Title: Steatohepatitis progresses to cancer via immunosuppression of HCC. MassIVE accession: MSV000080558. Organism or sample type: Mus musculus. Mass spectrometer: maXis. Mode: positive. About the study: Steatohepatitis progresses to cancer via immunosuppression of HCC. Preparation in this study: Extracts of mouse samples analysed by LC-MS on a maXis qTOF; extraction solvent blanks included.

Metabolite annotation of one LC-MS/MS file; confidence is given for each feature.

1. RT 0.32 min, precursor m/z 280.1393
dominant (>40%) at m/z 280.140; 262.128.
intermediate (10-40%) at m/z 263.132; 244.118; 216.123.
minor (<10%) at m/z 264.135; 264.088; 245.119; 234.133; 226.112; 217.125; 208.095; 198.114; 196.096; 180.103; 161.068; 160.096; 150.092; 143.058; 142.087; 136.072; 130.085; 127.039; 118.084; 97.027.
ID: Level 3: related to the [M+H]+ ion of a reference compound, CC(C)CC(NC(C=O)C(O)C(O)C(O)CO)C(=O)O, with -CH2 (-14.0157 Da). Ion C11H22NO7+, neutral C11H21NO7. The link is tentative.

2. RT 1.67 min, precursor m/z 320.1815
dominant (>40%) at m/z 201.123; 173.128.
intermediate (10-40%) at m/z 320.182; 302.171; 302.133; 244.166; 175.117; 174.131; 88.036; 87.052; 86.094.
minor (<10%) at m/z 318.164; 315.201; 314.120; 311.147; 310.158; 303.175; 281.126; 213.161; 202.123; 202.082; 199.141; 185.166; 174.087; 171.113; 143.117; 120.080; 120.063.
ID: Ion C13H26N3O6+, likely [M+H]+ of C13H25N3O6; structure open.

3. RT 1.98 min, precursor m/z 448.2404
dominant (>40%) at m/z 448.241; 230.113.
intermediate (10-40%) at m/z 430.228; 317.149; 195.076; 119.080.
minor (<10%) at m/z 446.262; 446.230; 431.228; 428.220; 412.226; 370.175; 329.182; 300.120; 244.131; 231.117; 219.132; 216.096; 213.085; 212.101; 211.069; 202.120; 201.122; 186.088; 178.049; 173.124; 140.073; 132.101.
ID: Ion C18H34N5O8+, likely [M+H]+ of C18H33N5O8; structure open.

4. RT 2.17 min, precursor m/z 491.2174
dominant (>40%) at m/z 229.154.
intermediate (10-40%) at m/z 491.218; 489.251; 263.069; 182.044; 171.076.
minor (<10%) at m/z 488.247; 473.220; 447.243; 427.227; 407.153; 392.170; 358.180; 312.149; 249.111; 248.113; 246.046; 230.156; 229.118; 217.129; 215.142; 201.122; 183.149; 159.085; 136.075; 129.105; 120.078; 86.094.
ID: Ion C20H35N4O8S+, likely [M+H]+ of C20H34N4O8S; structure open. Class: Polypeptides.
Structure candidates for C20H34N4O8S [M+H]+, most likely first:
CC(C)CC(NC(=O)C1CCCN1C(=O)C(CC(=O)O)NC(=O)C(N)CCS(C)=O)C(=O)O (in silico) 0.06
CCC(C)C(NC(=O)C1CCCN1C(=O)C(CCS(C)=O)NC(=O)C(N)CC(=O)O)C(=O)O (in silico) 0.05
not listed 0.89

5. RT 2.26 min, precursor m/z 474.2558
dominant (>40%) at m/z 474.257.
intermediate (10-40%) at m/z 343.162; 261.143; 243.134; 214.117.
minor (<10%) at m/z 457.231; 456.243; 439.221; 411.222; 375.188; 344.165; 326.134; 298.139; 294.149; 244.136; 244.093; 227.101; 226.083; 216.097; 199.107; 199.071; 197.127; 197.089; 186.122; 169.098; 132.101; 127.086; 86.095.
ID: Ion C20H36N5O8+, likely [M+H]+ of C20H35N5O8; structure open.
Structure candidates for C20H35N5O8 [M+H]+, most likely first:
CC(C)CC(NC(=O)C(CCC(=O)O)NC(=O)C(CC(N)=O)NC(=O)C(N)C(C)C)C(=O)O (in silico) 0.10
CCC(C)C(NC(=O)C(CCC(=O)O)NC(=O)C(CC(N)=O)NC(=O)C(N)C(C)C)C(=O)O (in silico) 0.05
not listed 0.85

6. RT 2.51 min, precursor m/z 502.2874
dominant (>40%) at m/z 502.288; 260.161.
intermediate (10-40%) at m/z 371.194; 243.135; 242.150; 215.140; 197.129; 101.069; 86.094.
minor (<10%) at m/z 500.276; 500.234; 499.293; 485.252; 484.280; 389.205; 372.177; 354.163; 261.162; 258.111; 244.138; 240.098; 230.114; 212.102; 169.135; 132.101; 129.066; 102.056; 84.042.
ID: Composition C22H40N5O8+; not identified further.

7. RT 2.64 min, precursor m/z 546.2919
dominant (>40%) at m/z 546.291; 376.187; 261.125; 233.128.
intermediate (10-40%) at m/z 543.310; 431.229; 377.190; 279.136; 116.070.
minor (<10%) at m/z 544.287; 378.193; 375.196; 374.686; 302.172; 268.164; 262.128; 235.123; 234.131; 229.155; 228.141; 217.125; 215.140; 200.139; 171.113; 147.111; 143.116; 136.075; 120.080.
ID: Ion C27H40N5O7+, likely [M+H]+ of C27H39N5O7; structure open.
Structure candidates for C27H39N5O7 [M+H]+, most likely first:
CC(N)C(=O)NC(C(=O)N1CCCC1C(=O)NC(Cc1ccc(O)cc1)C(=O)N1CCCC1C(=O)O)C(C)C 0.09
CCC(C)C(NC(=O)CN)C(=O)N1CCCC1C(=O)NC(Cc1ccc(O)cc1)C(=O)N1CCCC1C(=O)O (in silico) 0.03
not listed 0.88

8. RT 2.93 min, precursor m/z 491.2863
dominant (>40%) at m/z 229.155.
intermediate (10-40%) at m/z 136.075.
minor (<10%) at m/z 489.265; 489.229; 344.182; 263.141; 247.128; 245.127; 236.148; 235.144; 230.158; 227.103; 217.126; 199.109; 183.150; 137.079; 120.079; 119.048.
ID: Ion C25H39N4O6+, likely [M+H]+ of C25H38N4O6; structure open.
Structure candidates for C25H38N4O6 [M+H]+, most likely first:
tyrosyl-l-valyl-l-prolyl-l-leucine, CC(C)CC(NC(=O)C1CCCN1C(=O)C(NC(=O)C(N)Cc1ccc(O)cc1)C(C)C)C(=O)O 0.46
CCC(C)C(NC(=O)C1CCCN1C(=O)C(NC(=O)C(N)Cc1ccc(O)cc1)C(C)C)C(=O)O (in silico) 0.09
not listed 0.45
